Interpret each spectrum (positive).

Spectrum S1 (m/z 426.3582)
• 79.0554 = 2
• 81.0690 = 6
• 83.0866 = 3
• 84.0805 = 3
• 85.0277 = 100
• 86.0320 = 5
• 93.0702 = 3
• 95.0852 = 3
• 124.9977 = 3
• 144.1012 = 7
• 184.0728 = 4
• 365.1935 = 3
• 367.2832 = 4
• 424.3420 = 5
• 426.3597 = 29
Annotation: [M+H]+ of CAR 18:1, C25H47NO4 (rule-based lipid annotation). RT 3.6 min.
Fragment ions: 81.0690 = C6H9+; 85.0277 = C4H5O2+; 144.1012 = C7H14NO2+; 426.3597 = precursor

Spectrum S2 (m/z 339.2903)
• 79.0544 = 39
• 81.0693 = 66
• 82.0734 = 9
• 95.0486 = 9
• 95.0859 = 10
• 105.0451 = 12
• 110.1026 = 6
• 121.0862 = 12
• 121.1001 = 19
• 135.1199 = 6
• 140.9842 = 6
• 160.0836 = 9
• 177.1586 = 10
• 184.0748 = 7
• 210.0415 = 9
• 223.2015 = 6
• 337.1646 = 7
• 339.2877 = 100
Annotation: Composition C21H39O3+; not identified further. RT 3.8 min.
Fragment ions: 79.0544 = C6H7+; 81.0693 = C6H9+; 95.0486 = C6H7O+; 95.0859 = C7H11+; 121.0862 = C5H13O3+; 121.1001 = C9H13+; 339.2877 = precursor

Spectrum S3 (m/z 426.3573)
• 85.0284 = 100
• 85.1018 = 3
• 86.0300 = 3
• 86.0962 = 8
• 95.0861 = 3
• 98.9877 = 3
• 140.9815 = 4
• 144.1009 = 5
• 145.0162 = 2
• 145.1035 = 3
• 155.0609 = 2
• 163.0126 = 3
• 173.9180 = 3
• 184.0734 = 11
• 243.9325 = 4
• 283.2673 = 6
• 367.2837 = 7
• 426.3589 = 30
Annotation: Lipid: CAR 18:1 (C25H47NO4, [M+H]+). RT 4.0 min.
Fragment ions: 85.0284 = C4H5O2+; 86.0962 = C5H12N+; 144.1009 = C7H14NO2+; 367.2837 = C22H39O4+ (loss of C3H9N); 426.3589 = precursor

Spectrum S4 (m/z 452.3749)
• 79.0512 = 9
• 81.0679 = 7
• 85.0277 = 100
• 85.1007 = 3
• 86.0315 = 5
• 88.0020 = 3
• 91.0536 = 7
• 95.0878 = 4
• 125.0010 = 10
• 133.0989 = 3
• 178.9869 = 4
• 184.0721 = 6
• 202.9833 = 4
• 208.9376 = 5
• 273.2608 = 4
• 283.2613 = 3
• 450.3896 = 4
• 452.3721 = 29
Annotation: Composition C27H50NO4+; not identified further. Likely class: Fatty Acyls. RT 4.1 min.
Fragment ions: 85.0277 = C4H5O2+; 91.0536 = C7H7+; 452.3721 = precursor

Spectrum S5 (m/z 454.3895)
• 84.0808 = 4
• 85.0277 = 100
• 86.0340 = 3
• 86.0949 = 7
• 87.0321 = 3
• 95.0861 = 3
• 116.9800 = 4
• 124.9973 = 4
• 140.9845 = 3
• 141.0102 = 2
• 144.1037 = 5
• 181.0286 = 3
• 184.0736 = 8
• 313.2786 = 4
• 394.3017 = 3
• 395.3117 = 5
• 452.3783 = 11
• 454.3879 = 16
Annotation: Composition C27H52NO4+; not identified further. Likely class: Fatty Acyls. RT 4.2 min.
Fragment ions: 84.0808 = C5H10N+; 85.0277 = C4H5O2+; 395.3117 = C24H43O4+ (loss of C3H9N); 454.3879 = precursor

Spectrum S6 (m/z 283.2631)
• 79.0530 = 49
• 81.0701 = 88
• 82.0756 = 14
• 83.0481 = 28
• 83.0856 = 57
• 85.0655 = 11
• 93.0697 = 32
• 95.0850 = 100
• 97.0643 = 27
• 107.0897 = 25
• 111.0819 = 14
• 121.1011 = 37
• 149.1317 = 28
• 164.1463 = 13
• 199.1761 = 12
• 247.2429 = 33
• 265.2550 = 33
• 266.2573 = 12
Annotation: Composition C18H35O2+; not identified further. RT 4.2 min.
Fragment ions: 79.0530 = C6H7+; 81.0701 = C6H9+; 83.0481 = C5H7O+; 83.0856 = C6H11+; 85.0655 = C5H9O+; 93.0697 = C7H9+; 95.0850 = C7H11+; 97.0643 = C6H9O+; 121.1011 = C9H13+; 149.1317 = C11H17+

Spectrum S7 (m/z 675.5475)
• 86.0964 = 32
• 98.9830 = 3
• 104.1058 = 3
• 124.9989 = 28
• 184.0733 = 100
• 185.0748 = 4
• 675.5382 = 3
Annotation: Composition C37H76N2O6P+; not identified further. RT 4.6 min.
Fragment ions: 86.0964 = C5H12N+; 675.5382 = precursor

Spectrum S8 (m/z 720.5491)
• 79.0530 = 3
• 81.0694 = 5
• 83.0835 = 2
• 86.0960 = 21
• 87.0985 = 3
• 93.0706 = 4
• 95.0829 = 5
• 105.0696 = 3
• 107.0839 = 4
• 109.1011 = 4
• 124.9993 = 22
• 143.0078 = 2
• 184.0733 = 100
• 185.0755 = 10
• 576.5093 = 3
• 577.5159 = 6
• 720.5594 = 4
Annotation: Composition C39H79NO8P+; not identified further. Likely class: Glycerophospholipids. RT 5.9 min.
Fragment ions: 81.0694 = C6H9+; 86.0960 = C5H12N+; 93.0706 = C7H9+; 109.1011 = C8H13+; 577.5159 = C37H69O4+; 720.5594 = precursor

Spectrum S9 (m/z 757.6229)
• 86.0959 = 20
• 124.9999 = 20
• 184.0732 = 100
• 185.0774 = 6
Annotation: Fragments are those of a sphingomyelin. Mass fits SM 38:2;O2, C43H85N2O6P, as [M+H]+. Only the total of carbons and double bonds is known. RT 6.0 min.
Fragment ions: 86.0959 = C5H12N+

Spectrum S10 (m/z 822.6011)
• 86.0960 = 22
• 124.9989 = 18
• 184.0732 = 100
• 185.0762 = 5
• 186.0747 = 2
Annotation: Composition C47H85NO8P+; not identified further. Likely class: Glycerophospholipids. RT 6.2 min.
Fragment ions: 86.0960 = C5H12N+

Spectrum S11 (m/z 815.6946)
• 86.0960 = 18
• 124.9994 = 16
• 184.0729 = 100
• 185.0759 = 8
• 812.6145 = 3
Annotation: [M+H]+ of SM 42:1;O2, C47H95N2O6P. RT 6.6 min.
Fragment ions: 86.0960 = C5H12N+

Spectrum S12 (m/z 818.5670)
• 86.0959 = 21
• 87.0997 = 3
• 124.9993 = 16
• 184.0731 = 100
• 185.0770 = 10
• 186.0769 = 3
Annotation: Composition C47H81NO8P+; not identified further. Likely class: Glycerophospholipids. RT 6.7 min.
Fragment ions: 86.0959 = C5H12N+

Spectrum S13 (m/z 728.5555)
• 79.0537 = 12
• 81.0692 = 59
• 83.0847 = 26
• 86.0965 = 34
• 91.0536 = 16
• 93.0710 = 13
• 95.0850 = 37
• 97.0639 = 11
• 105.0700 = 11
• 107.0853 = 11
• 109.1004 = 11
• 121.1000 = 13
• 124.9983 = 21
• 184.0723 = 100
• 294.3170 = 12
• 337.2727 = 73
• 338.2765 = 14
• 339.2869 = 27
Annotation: Composition C41H79NO7P+; not identified further. Likely class: Glycerophospholipids. RT 7.3 min.
Fragment ions: 79.0537 = C6H7+; 81.0692 = C6H9+; 83.0847 = C6H11+; 86.0965 = C5H12N+; 91.0536 = C7H7+; 95.0850 = C7H11+; 97.0639 = C6H9O+; 105.0700 = C8H9+; 107.0853 = C8H11+; 109.1004 = C8H13+; 121.1000 = C9H13+; 337.2727 = C21H37O3+; 339.2869 = C21H39O3+

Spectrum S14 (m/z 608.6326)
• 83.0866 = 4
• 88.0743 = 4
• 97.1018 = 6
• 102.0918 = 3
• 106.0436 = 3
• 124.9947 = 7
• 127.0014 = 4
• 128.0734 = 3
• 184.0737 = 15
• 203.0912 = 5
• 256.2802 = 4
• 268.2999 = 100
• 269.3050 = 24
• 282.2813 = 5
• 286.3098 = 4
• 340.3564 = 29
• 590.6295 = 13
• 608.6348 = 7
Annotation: Composition C40H82NO2+; not identified further. RT 8.1 min.
Possible structures for C40H81NO2 [M+H]+ (probability): N-[(2S,3R)-3-hydroxyoctadecan-2-yl]docosanamide, CCCCCCCCCCCCCCCCCCCCCC(=O)NC(C)C(O)CCCCCCCCCCCCCCC (0.14); none of these (0.86)
Fragment ions: 97.1018 = C7H13+; 268.2999 = C18H38N+; 340.3564 = C22H46NO+; 608.6348 = precursor

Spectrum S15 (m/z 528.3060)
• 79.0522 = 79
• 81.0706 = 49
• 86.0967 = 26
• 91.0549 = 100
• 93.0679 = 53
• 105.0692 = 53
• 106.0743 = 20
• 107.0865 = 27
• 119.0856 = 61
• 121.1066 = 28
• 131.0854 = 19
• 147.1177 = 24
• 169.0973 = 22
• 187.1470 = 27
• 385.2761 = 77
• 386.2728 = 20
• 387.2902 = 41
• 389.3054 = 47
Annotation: LPE 22:5, C27H46NO7P, [M+H]+; lysophosphatidylethanolamine by its class-specific fragments. RT 8.6 min.
Fragment ions: 81.0706 = C6H9+; 91.0549 = C7H7+; 105.0692 = C8H9+; 119.0856 = C9H11+; 131.0854 = C10H11+; 169.0973 = C6H18O3P+; 187.1470 = C14H19+; 387.2902 = C25H39O3+; 389.3054 = C25H41O3+

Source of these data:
Species: Mus musculus
Mass spectrometer: maXis
Material: heart tissue
Health: uninfected control
Title: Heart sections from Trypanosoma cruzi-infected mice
